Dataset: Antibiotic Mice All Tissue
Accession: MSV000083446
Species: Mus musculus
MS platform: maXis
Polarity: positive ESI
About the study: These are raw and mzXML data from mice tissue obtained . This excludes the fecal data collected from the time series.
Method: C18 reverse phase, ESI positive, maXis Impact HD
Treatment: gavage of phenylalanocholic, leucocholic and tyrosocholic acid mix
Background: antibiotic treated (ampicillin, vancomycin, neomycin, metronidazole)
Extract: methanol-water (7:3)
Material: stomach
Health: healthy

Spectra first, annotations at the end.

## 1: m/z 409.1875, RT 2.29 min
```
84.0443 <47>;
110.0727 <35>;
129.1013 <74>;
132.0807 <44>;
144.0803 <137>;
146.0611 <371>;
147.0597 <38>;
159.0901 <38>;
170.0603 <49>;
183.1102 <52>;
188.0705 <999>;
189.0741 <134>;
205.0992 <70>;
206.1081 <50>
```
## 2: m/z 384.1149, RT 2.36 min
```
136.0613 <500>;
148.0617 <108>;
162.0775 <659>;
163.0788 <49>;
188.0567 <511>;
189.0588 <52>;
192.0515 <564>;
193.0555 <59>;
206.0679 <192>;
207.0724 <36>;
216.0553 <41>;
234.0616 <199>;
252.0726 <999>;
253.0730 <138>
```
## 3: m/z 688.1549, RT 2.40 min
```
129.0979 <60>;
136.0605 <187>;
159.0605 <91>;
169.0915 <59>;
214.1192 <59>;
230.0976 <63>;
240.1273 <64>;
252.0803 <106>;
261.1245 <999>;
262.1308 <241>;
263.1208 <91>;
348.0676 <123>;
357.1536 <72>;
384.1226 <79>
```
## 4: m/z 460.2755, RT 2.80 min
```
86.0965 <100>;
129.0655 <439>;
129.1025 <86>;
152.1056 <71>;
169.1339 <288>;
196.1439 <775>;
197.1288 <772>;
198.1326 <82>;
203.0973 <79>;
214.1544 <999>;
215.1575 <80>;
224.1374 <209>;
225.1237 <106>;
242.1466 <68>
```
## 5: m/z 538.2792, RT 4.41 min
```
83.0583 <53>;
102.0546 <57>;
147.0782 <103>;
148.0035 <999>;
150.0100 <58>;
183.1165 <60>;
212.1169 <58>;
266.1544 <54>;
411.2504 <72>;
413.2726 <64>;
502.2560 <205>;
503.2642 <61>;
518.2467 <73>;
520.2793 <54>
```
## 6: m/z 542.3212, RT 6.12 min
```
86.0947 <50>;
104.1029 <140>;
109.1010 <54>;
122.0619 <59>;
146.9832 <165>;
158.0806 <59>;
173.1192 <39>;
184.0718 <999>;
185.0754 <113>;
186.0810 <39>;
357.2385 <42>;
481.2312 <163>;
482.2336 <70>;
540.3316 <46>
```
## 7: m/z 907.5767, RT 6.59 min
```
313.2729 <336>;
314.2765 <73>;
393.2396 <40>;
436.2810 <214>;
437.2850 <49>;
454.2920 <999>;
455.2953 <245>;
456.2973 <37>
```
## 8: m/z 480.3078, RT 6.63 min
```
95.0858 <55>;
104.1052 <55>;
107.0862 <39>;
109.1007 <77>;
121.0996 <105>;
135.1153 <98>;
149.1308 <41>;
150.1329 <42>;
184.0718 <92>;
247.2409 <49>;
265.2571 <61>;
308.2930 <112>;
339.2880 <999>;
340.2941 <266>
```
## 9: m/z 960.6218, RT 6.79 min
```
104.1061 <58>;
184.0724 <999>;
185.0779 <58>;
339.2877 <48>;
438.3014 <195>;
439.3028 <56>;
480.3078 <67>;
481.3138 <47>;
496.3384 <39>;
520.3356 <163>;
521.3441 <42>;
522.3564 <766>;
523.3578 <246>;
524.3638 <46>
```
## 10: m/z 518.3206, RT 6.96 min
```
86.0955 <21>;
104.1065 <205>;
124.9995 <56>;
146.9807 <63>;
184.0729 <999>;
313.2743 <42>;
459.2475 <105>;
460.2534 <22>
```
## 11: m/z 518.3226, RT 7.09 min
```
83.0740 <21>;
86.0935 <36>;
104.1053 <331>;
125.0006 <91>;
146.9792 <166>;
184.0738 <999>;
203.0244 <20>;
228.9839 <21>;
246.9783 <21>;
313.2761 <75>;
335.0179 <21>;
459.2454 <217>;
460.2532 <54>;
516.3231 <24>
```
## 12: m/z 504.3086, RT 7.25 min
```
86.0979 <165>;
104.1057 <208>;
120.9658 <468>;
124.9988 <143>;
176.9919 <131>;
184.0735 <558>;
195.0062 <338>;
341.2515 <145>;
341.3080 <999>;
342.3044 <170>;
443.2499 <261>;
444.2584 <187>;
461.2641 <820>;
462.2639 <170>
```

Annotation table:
1 (409.1875): The ion is C22H25N4O4+.
Peaks: 188.0705: C11H10NO2+; 170.0603: C11H8NO+; 144.0803: C10H10N+; 132.0807: C9H10N+; 129.1013: C6H13N2O+; 84.0443: C4H6NO+
Ranked candidates for C11H12N2O2 [2M+H]+: Tryptophan, NC(Cc1c[nH]c2ccccc12)C(=O)O (0.30); none of these (0.70)
2 (384.1149): Level 2: S-N6-succinyladenosine | C14H17N5O8 | [M+H]+ | O=C(O)CC(Nc1ncnc2c1ncn2C1OC(CO)C(O)C1O)C(=O)O.
Peaks: 252.0726: C9H10N5O4+; 234.0616: C9H8N5O3+; 206.0679: C10H10N2O3+•; 192.0515: C7H6N5O2+; 188.0567: C8H6N5O+; 162.0775: C7H8N5+; 148.0617: C6H6N5+; 136.0613: C5H6N5+ protonated adenine
3 (688.1549): C21H35N7O13P2S, seen as [M+H]+; assigned to 3'-Dephosphocoenzyme A, CC(C)(COP(=O)(O)OP(=O)(O)OCC1OC(n2cnc3c(N)ncnc32)C(O)C1O)C(O)C(=O)NCCC(=O)NCCS.
Ranked candidates for C21H35N7O13P2S [M+H]+: 3'-Dephosphocoenzyme A, CC(C)(COP(=O)(O)OP(=O)(O)OCC1OC(n2cnc3c(N)ncnc32)C(O)C1O)C(O)C(=O)NCCC(=O)NCCS (0.95); none of these (0.05)
4 (460.2755): C20H38N5O7+; most likely C20H37N5O7 as [M+H]+. No structure assigned.
Peaks: 242.1466: C6H20N5O5+; 225.1237: C11H17N2O3+; 214.1544: C10H20N3O2+; 197.1288: C10H17N2O2+; 196.1439: C10H18N3O+; 169.1339: C9H17N2O+; 129.1025: C6H13N2O+; 129.0655: C5H9N2O2+; 86.0965: C5H12N+
5 (538.2792): C26H45NNaO7S+; most likely C26H45NO7S as [M+Na]+. No structure assigned.
Peaks: 413.2726: C23H41O4S+; 147.0782: C8H12NaO+; 102.0546: C4H8NO2+
Ranked candidates for C26H45NO7S [M+Na]+: taurohyocholic acid, CC(CCC(=O)NCCS(=O)(=O)O)C1CCC2C3C(O)C(O)C4CC(O)CCC4(C)C3CCC12C (0.07); Taurocholic acid, CC(CCC(=O)NCCS(=O)(=O)O)C1CCC2C3C(O)CC4CC(O)CCC4(C)C3CC(O)C12C (0.06); CC(CCC(=O)NCCS(=O)(=O)O)C1CCC2C3(O)CCC4CC(O)CCC4(C)C3CC(O)C12C (0.06); none of these (0.81)
6 (542.3212): The ion is C28H49NO7P+.
Peaks: 357.2385: C16H38O6P+; 184.0718: C9H12O4+•; 158.0806: C7H12NO3+; 146.9832: C4H4O4P+; 109.1010: C8H13+
7 (907.5767): The ion is C42H89N2O14P2+.
Peaks: 436.2810: C21H43NO6P+; 313.2729: C19H37O3+
8 (480.3078): The ion is C23H47NO7P+. Class: Glycerophospholipids.
Peaks: 339.2880: C21H39O3+; 308.2930: C20H38NO+; 247.2409: C18H31+; 109.1007: C8H13+; 95.0858: C7H11+
9 (960.6218): Not annotated.
10 (518.3206): The ion is C24H50NNaO7P+.
Peaks: 459.2475: C21H41NaO7P+ loss of C3H9N; 313.2743: C19H37O3+; 146.9807: C2H5NaO4P+; 104.1065: C5H14NO+
11 (518.3226): The ion is C24H50NNaO7P+.
Peaks: 459.2454: C21H41NaO7P+ loss of C3H9N
12 (504.3086): Level 3: LPC 17:3 | C25H46NO7P | [M+H]+.
Peaks: 461.2641: C23H42O7P+ loss of C2H5N; 341.3080: C24H39N+•; 184.0735: C5H15NO4P+; 124.9988: C2H6O4P+
